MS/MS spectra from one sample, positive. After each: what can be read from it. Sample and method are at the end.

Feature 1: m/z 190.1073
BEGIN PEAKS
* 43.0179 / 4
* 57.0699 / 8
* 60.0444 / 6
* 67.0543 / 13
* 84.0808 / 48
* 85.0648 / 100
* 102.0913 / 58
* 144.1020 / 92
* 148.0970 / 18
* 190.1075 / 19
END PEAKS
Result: Ion formula C8H16NO4+; adduct and structure open.
Annotated peaks: 190.1075: C8H16NO4+ precursor; 148.0970: C6H14NO3+; 144.1020: C7H14NO2+; 102.0913: C5H12NO+; 85.0648: C5H9O+; 84.0808: C5H10N+; 67.0543: C5H7+; 60.0444: C2H6NO+; 57.0699: C4H9+; 43.0179: C2H3O+

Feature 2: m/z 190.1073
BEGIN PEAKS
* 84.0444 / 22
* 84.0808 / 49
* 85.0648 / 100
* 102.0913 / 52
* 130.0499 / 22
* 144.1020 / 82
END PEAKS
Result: Ion formula C8H16NO4+; adduct and structure open. Class: Carboxylic acids and derivatives.
Annotated peaks: 144.1020: C7H14NO2+; 130.0499: C5H8NO3+; 102.0913: C5H12NO+; 85.0648: C5H9O+; 84.0808: C5H10N+; 84.0444: C4H6NO+

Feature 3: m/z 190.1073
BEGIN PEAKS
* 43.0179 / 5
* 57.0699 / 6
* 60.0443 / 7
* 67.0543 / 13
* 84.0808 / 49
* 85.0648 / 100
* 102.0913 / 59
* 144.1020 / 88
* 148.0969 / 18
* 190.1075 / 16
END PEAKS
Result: Ion formula C8H16NO4+; adduct and structure open.
Annotated peaks: 190.1075: C8H16NO4+ precursor; 148.0969: C6H14NO3+; 144.1020: C7H14NO2+; 102.0913: C5H12NO+; 85.0648: C5H9O+; 84.0808: C5H10N+; 67.0543: C5H7+; 60.0443: C2H6NO+; 57.0699: C4H9+; 43.0179: C2H3O+

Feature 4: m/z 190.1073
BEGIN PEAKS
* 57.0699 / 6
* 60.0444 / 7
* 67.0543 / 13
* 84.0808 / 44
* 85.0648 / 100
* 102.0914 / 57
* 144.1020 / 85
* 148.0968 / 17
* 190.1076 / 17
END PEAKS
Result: Ion formula C8H16NO4+; adduct and structure open.
Annotated peaks: 190.1076: C8H16NO4+ precursor; 148.0968: C6H14NO3+; 144.1020: C7H14NO2+; 102.0914: C5H12NO+; 85.0648: C5H9O+; 84.0808: C5H10N+; 67.0543: C5H7+; 60.0444: C2H6NO+; 57.0699: C4H9+

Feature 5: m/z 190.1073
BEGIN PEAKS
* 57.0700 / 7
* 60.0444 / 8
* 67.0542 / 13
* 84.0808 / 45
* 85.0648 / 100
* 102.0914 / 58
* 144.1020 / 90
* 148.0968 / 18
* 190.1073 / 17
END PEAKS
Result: Ion formula C8H16NO4+; adduct and structure open.
Annotated peaks: 190.1073: C8H16NO4+ precursor; 148.0968: C6H14NO3+; 144.1020: C7H14NO2+; 102.0914: C5H12NO+; 85.0648: C5H9O+; 84.0808: C5H10N+; 67.0542: C5H7+; 60.0444: C2H6NO+; 57.0700: C4H9+

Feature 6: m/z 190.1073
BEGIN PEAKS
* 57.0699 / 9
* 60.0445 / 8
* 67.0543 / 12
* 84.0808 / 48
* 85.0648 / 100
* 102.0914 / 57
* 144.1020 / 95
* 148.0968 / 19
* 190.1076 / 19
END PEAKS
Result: Ion formula C8H16NO4+; adduct and structure open.
Annotated peaks: 190.1076: C8H16NO4+ precursor; 148.0968: C6H14NO3+; 144.1020: C7H14NO2+; 102.0914: C5H12NO+; 85.0648: C5H9O+; 84.0808: C5H10N+; 67.0543: C5H7+; 60.0445: C2H6NO+; 57.0699: C4H9+

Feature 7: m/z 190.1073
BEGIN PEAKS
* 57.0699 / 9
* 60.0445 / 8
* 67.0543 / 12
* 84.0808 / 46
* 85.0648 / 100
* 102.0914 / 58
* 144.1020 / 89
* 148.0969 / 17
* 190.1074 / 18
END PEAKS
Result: Ion formula C8H16NO4+; adduct and structure open.
Annotated peaks: 190.1074: C8H16NO4+ precursor; 148.0969: C6H14NO3+; 144.1020: C7H14NO2+; 102.0914: C5H12NO+; 85.0648: C5H9O+; 84.0808: C5H10N+; 67.0543: C5H7+; 60.0445: C2H6NO+; 57.0699: C4H9+

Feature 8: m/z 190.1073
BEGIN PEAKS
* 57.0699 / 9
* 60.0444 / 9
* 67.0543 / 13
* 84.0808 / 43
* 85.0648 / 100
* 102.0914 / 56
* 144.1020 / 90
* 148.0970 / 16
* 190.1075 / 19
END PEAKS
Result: Ion formula C8H16NO4+; adduct and structure open.
Annotated peaks: 190.1075: C8H16NO4+ precursor; 148.0970: C6H14NO3+; 144.1020: C7H14NO2+; 102.0914: C5H12NO+; 85.0648: C5H9O+; 84.0808: C5H10N+; 67.0543: C5H7+; 60.0444: C2H6NO+; 57.0699: C4H9+

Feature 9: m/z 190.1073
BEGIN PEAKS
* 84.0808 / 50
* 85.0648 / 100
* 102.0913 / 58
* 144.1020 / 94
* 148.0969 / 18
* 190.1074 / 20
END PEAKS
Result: Ion formula C8H16NO4+; adduct and structure open.
Annotated peaks: 190.1074: C8H16NO4+ precursor; 148.0969: C6H14NO3+; 144.1020: C7H14NO2+; 102.0913: C5H12NO+; 85.0648: C5H9O+; 84.0808: C5H10N+

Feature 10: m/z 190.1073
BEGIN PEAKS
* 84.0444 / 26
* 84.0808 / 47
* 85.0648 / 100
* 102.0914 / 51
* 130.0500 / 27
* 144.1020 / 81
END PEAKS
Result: Ion formula C8H16NO4+; adduct and structure open. Class: Carboxylic acids and derivatives.
Annotated peaks: 144.1020: C7H14NO2+; 130.0500: C5H8NO3+; 102.0914: C5H12NO+; 85.0648: C5H9O+; 84.0808: C5H10N+; 84.0444: C4H6NO+

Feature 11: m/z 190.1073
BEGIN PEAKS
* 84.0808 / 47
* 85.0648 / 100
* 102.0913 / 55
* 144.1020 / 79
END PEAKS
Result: Ion formula C8H16NO4+; adduct and structure open. Class: Carboxylic acids and derivatives.
Annotated peaks: 144.1020: C7H14NO2+; 102.0913: C5H12NO+; 85.0648: C5H9O+; 84.0808: C5H10N+

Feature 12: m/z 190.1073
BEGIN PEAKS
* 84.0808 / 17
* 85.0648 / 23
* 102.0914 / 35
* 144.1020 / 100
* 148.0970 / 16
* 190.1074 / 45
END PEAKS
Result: Ion formula C8H16NO4+; adduct and structure open.
Annotated peaks: 190.1074: C8H16NO4+ precursor; 148.0970: C6H14NO3+; 144.1020: C7H14NO2+; 102.0914: C5H12NO+; 85.0648: C5H9O+; 84.0808: C5H10N+

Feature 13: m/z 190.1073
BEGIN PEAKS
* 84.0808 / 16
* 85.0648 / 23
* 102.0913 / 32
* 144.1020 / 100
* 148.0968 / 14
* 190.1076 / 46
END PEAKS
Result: Ion formula C8H16NO4+; adduct and structure open.
Annotated peaks: 190.1076: C8H16NO4+ precursor; 148.0968: C6H14NO3+; 144.1020: C7H14NO2+; 102.0913: C5H12NO+; 85.0648: C5H9O+; 84.0808: C5H10N+

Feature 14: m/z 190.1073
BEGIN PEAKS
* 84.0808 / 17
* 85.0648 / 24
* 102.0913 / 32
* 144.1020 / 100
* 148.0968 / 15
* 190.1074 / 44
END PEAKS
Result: Ion formula C8H16NO4+; adduct and structure open.
Annotated peaks: 190.1074: C8H16NO4+ precursor; 148.0968: C6H14NO3+; 144.1020: C7H14NO2+; 102.0913: C5H12NO+; 85.0648: C5H9O+; 84.0808: C5H10N+

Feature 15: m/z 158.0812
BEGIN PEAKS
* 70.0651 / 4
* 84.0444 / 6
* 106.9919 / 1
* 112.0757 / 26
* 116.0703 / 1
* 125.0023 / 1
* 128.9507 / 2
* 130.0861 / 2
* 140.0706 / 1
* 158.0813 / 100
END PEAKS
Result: Ion formula C7H12NO3+; adduct and structure open. Class: Carboxylic acids and derivatives.
Annotated peaks: 158.0813: C7H12NO3+ precursor; 130.0861: C6H12NO2+; 116.0703: C5H10NO2+; 112.0757: C6H10NO+; 84.0444: C4H6NO+; 70.0651: C4H8N+

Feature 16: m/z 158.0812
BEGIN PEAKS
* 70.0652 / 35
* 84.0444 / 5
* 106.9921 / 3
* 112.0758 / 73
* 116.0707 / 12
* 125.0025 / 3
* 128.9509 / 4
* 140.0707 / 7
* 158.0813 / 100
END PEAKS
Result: Ion formula C7H12NO3+; adduct and structure open. Class: Carboxylic acids and derivatives.
Annotated peaks: 158.0813: C7H12NO3+ precursor; 140.0707: C7H10NO2+; 116.0707: C5H10NO2+; 112.0758: C6H10NO+; 84.0444: C4H6NO+; 70.0652: C4H8N+

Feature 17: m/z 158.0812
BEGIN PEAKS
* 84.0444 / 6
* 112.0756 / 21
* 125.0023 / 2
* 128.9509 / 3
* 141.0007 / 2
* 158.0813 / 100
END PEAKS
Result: C7H12NO3+; most likely C7H11NO3 as [M+H]+. No structure assigned.
Structure candidates for C7H13NO4 [M+H-H2O]+, most likely first: 2-aminoheptanedioic acid, NC(CCCCC(=O)O)C(=O)O (10%); something else (90%)
Annotated peaks: 158.0813: C7H12NO3+ precursor; 112.0756: C6H10NO+; 84.0444: C4H6NO+

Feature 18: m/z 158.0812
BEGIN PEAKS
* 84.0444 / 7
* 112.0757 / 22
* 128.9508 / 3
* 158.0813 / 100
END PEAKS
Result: C7H12NO3+; most likely C7H11NO3 as [M+H]+. No structure assigned.
Structure candidates for C7H13NO4 [M+H-H2O]+, most likely first: 2-aminoheptanedioic acid, NC(CCCCC(=O)O)C(=O)O (10%); something else (90%)
Annotated peaks: 158.0813: C7H12NO3+ precursor; 112.0757: C6H10NO+; 84.0444: C4H6NO+

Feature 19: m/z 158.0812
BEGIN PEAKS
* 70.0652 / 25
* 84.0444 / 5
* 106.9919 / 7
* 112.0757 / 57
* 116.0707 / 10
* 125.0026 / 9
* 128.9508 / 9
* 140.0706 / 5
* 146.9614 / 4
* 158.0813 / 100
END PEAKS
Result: Ion formula C7H12NO3+; adduct and structure open. Class: Carboxylic acids and derivatives.
Annotated peaks: 158.0813: C7H12NO3+ precursor; 140.0706: C7H10NO2+; 116.0707: C5H10NO2+; 112.0757: C6H10NO+; 84.0444: C4H6NO+; 70.0652: C4H8N+

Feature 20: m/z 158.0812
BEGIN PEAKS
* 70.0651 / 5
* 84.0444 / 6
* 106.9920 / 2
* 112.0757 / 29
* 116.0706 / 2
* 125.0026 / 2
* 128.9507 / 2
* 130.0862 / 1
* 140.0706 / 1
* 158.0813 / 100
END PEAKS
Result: Ion formula C7H12NO3+; adduct and structure open. Class: Carboxylic acids and derivatives.
Annotated peaks: 158.0813: C7H12NO3+ precursor; 130.0862: C6H12NO2+; 116.0706: C5H10NO2+; 112.0757: C6H10NO+; 84.0444: C4H6NO+; 70.0651: C4H8N+

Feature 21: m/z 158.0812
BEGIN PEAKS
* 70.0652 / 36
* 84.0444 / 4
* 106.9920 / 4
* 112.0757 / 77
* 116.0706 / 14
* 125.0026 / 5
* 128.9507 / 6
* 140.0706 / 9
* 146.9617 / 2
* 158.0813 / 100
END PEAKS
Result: Ion formula C7H12NO3+; adduct and structure open. Class: Carboxylic acids and derivatives.
Annotated peaks: 158.0813: C7H12NO3+ precursor; 140.0706: C7H10NO2+; 116.0706: C5H10NO2+; 112.0757: C6H10NO+; 84.0444: C4H6NO+; 70.0652: C4H8N+

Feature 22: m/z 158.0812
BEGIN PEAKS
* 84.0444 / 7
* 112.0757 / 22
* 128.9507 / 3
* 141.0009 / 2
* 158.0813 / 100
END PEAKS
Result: C7H12NO3+; most likely C7H11NO3 as [M+H]+. No structure assigned.
Structure candidates for C7H13NO4 [M+H-H2O]+, most likely first: 2-aminoheptanedioic acid, NC(CCCCC(=O)O)C(=O)O (10%); something else (90%)
Annotated peaks: 158.0813: C7H12NO3+ precursor; 112.0757: C6H10NO+; 84.0444: C4H6NO+

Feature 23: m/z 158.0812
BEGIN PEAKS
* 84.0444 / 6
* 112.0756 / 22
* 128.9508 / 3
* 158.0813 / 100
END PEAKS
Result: C7H12NO3+; most likely C7H11NO3 as [M+H]+. No structure assigned.
Structure candidates for C7H13NO4 [M+H-H2O]+, most likely first: 2-aminoheptanedioic acid, NC(CCCCC(=O)O)C(=O)O (10%); something else (90%)
Annotated peaks: 158.0813: C7H12NO3+ precursor; 112.0756: C6H10NO+; 84.0444: C4H6NO+

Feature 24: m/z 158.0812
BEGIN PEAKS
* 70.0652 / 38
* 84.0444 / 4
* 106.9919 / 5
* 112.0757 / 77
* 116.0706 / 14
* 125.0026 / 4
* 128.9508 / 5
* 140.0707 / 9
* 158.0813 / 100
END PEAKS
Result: Ion formula C7H12NO3+; adduct and structure open. Class: Carboxylic acids and derivatives.
Annotated peaks: 158.0813: C7H12NO3+ precursor; 140.0707: C7H10NO2+; 116.0706: C5H10NO2+; 112.0757: C6H10NO+; 84.0444: C4H6NO+; 70.0652: C4H8N+

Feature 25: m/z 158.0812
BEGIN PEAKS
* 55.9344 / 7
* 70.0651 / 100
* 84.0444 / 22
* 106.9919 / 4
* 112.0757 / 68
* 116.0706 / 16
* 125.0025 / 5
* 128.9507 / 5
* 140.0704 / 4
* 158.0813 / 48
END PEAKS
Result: Putatively N-acetylproline (C7H11NO3, [M+H]+): CC(=O)N1CCCC1C(=O)O. (Carboxylic acids and derivatives).
Annotated peaks: 158.0813: C7H12NO3+ precursor; 140.0704: C7H10NO2+; 116.0706: C5H10NO2+; 112.0757: C6H10NO+; 70.0651: C4H8N+ pyrrolinium (proline/pyrrolidine immonium)

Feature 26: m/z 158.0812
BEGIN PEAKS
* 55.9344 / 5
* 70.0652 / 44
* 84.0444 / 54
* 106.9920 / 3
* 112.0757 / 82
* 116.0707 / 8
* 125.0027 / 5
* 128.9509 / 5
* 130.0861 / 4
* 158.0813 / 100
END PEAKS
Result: Ion formula C7H12NO3+; adduct and structure open. Class: Carboxylic acids and derivatives.
Annotated peaks: 158.0813: C7H12NO3+ precursor; 130.0861: C6H12NO2+; 116.0707: C5H10NO2+; 112.0757: C6H10NO+; 84.0444: C4H6NO+; 70.0652: C4H8N+

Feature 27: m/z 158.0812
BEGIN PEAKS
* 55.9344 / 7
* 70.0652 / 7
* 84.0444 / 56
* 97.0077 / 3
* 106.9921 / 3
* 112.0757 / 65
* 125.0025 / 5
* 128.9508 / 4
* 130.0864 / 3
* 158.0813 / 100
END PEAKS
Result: Ion formula C7H12NO3+; adduct and structure open. Class: Carboxylic acids and derivatives.
Annotated peaks: 158.0813: C7H12NO3+ precursor; 130.0864: C6H12NO2+; 112.0757: C6H10NO+; 84.0444: C4H6NO+; 70.0652: C4H8N+

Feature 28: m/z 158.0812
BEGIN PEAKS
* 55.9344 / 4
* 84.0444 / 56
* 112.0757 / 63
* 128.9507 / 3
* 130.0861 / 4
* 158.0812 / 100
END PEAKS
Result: C7H12NO3+; most likely C7H11NO3 as [M+H]+. No structure assigned.
Annotated peaks: 158.0812: C7H12NO3+ precursor; 130.0861: C6H12NO2+; 112.0757: C6H10NO+; 84.0444: C4H6NO+

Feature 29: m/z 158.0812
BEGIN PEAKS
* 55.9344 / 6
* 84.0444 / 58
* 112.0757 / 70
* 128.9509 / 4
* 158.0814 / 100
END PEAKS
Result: C7H12NO3+; most likely C7H11NO3 as [M+H]+. No structure assigned.
Annotated peaks: 158.0814: C7H12NO3+ precursor; 112.0757: C6H10NO+; 84.0444: C4H6NO+

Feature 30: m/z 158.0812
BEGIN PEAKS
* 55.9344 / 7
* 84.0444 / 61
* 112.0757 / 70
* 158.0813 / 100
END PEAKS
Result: C7H12NO3+; most likely C7H11NO3 as [M+H]+. No structure assigned.
Structure candidates for C7H13NO4 [M+H-H2O]+, most likely first: 2-aminoheptanedioic acid, NC(CCCCC(=O)O)C(=O)O (10%); something else (90%)
Annotated peaks: 158.0813: C7H12NO3+ precursor; 112.0757: C6H10NO+; 84.0444: C4H6NO+

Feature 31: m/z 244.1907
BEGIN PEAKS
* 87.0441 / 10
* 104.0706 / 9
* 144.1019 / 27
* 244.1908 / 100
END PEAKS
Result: C13H26NO3+; most likely C13H25NO3 as [M+H]+. No structure assigned. Class: Piperidines.
Structure candidates for C13H25NO3 [M+H]+, most likely first: CC(=O)OCCN1C(C)(C)CC(O)CC1(C)C (in silico) (13%); CC1(C)CC(O)CC(C)(C)N1CCCC(=O)O (6%); something else (81%)
Annotated peaks: 244.1908: C13H26NO3+ precursor; 144.1019: C7H14NO2+; 104.0706: C4H10NO2+; 87.0441: C4H7O2+

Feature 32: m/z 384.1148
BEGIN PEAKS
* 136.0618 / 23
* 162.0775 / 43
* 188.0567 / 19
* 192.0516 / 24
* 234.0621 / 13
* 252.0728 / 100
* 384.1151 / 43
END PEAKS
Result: [M+H]+, C14H17N5O8, O=C(O)CC(Nc1ncnc2c1ncn2C1OC(CO)C(O)C1O)C(=O)O, S-N6-succinyladenosine [level 2]. (Nucleosides, nucleotides, and analogues > Purine nucleosides).
Annotated peaks: 384.1151: C14H18N5O8+ precursor; 252.0728: C9H10N5O4+; 234.0621: C9H8N5O3+; 192.0516: C7H6N5O2+; 188.0567: C8H6N5O+; 162.0775: C7H8N5+; 136.0618: C5H6N5+ protonated adenine

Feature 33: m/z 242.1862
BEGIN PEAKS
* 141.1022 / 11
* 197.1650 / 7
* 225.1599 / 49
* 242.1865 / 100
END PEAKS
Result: Ion formula C12H24N3O2+; adduct and structure open.
Annotated peaks: 242.1865: C12H24N3O2+ precursor; 225.1599: C12H21N2O2+; 197.1650: C11H21N2O+; 141.1022: C7H13N2O+

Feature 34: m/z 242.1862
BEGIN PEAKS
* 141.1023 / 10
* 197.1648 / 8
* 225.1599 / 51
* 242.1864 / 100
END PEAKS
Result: Ion formula C12H24N3O2+; adduct and structure open.
Annotated peaks: 242.1864: C12H24N3O2+ precursor; 225.1599: C12H21N2O2+; 197.1648: C11H21N2O+; 141.1023: C7H13N2O+

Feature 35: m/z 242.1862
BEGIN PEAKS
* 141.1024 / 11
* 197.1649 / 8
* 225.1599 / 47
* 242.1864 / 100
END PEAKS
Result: Ion formula C12H24N3O2+; adduct and structure open.
Annotated peaks: 242.1864: C12H24N3O2+ precursor; 225.1599: C12H21N2O2+; 197.1649: C11H21N2O+; 141.1024: C7H13N2O+

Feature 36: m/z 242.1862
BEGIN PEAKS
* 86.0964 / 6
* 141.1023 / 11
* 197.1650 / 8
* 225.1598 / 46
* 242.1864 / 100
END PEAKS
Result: Ion formula C12H24N3O2+; adduct and structure open.
Annotated peaks: 242.1864: C12H24N3O2+ precursor; 225.1598: C12H21N2O2+; 197.1650: C11H21N2O+; 141.1023: C7H13N2O+; 86.0964: C5H12N+

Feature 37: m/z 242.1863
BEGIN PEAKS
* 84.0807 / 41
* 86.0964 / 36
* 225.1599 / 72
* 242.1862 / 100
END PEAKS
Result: Ion formula C12H24N3O2+; adduct and structure open.
Annotated peaks: 242.1862: C12H24N3O2+ precursor; 225.1599: C12H21N2O2+; 86.0964: C5H12N+; 84.0807: C5H10N+

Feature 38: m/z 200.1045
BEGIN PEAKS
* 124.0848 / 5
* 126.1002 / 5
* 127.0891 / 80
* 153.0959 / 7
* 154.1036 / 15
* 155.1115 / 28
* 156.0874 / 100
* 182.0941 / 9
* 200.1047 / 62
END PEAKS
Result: Unassigned.
